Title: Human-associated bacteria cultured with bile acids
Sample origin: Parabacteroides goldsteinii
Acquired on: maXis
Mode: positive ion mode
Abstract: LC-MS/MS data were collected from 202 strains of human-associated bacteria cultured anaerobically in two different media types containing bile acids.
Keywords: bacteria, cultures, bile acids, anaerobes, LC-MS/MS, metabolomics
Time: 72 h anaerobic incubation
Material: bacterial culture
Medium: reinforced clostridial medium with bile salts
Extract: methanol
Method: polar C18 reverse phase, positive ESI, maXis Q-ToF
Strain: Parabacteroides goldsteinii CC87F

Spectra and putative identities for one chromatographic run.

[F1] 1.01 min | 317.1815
84.0447 = 243 (C4H6NO+), 84.0820 = 151, 86.0969 = 610 (C5H12N+), 101.0699 = 76 (C4H9N2O+), 110.0710 = 257 (C5H8N3+),
113.0723 = 180, 129.1034 = 109, 130.0496 = 999 (C5H8NO3+), 132.0665 = 89, 136.0707 = 56 (C3H10N3O3+),
143.1180 = 716 (C7H15N2O+), 147.0759 = 516 (C5H11N2O3+), 157.1315 = 54, 164.1071 = 100 (C10H14NO+), 199.0546 = 87,
216.1021 = 68, 233.1313 = 66, 261.1229 = 400
ID: Ion C13H25N4O5+, likely [M+H]+ of C13H24N4O5; structure open.

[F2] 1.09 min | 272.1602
84.0454 = 155, 84.0811 = 254 (C5H10N+), 86.0978 = 256, 91.0543 = 136 (C7H7+), 110.0720 = 334 (C5H8N3+),
119.0508 = 135, 127.0873 = 999 (C6H11N2O+), 129.1024 = 206 (C6H13N2O+), 130.0488 = 136, 136.0747 = 342 (C8H10NO+),
154.0869 = 79 (C8H12NO2+), 155.0807 = 302 (C7H11N2O2+), 181.0960 = 81, 187.1075 = 149 (C8H15N2O3+), 215.1379 = 480 (C10H19N2O3+),
241.1311 = 89, 255.1343 = 105 (C12H19N2O4+), 258.1540 = 77
ID: Ion formula C12H22N3O4+; adduct and structure open.
Structure candidates for C12H21N3O4 [M+H]+, most likely first: Gly-Pro-Val, CC(C)C(NC(=O)C1CCCN1C(=O)CN)C(=O)O, p=0.22; not listed, p=0.78

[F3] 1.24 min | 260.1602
75.0559 = 97 (C2H7N2O+), 84.0447 = 254 (C4H6NO+), 84.0812 = 97 (C5H10N+), 86.0968 = 999 (C5H12N+), 87.1000 = 63,
102.0553 = 77 (C4H8NO2+), 110.0729 = 42, 120.0839 = 38, 129.0663 = 39, 129.1015 = 42 (C6H13N2O+),
132.1013 = 92 (C6H14NO2+), 143.1180 = 352 (C7H15N2O+), 152.1085 = 21, 197.1286 = 85 (C10H17N2O2+), 242.1517 = 41,
243.1323 = 20
ID: Level 3: related to the [M+H]+ ion of Gly-Ile, CCC(C)C(NC(=O)CN)C(=O)O, with +C3H5NO (+71.0371 Da). 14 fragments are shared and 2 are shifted. Ion C11H22N3O4+, neutral C11H21N3O4. The scaffold is a hypothesis.

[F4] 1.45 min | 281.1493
84.0811 = 49 (C5H10N+), 91.0541 = 107 (C7H7+), 105.0701 = 23, 116.0724 = 25, 119.0487 = 136 (C8H7O+),
120.0807 = 41 (C8H10N+), 121.0860 = 33, 123.0460 = 25, 129.1018 = 22 (C6H13N2O+), 136.0760 = 999 (C8H10NO+),
137.0799 = 60, 141.0993 = 25, 147.0439 = 26, 165.0536 = 93, 175.1151 = 35,
182.0805 = 44
ID: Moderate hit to Tyrosyl-Valine, CC(C)C(NC(=O)C(N)Cc1ccc(O)cc1)C(=O)O; C14H20N2O4 as [M+H]+. The formula is firmer than the structure. (Organic acids and derivatives > Carboxylic acids and derivatives)

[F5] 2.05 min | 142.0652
75.0280 = 24, 89.0368 = 100, 90.0472 = 35, 91.0538 = 147, 95.9756 = 22,
101.0231 = 25, 103.0564 = 70, 114.0472 = 22, 115.0544 = 999 (C9H7+), 116.0541 = 231,
117.0613 = 191, 118.0651 = 76, 128.0508 = 42, 129.0528 = 34, 132.0447 = 54,
134.0597 = 23, 140.0492 = 48, 142.0643 = 403 (C10H8N+ (precursor))
ID: Ion formula C10H8N+; adduct and structure open.

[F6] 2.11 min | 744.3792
129.1041 = 259, 188.0636 = 187, 201.1261 = 172, 215.1428 = 514, 430.2054 = 202,
437.2302 = 157, 448.4736 = 155, 458.2025 = 324, 476.2123 = 202, 583.3297 = 146,
660.3290 = 916, 672.3300 = 457 (C39H41FN8O2+•), 690.3477 = 899 (C39H42F2N9O+), 691.3436 = 209 (C35H43F2N9O4+•), 708.3562 = 300 (C39H44F2N9O2+),
726.3679 = 287 (C39H46F2N9O3+), 727.3651 = 152, 744.3802 = 999 (C39H48F2N9O4+ (precursor))
ID: Formula C39H47F2N9O4 ([M+H]+), rings plus double bonds: 20. No structure assigned.
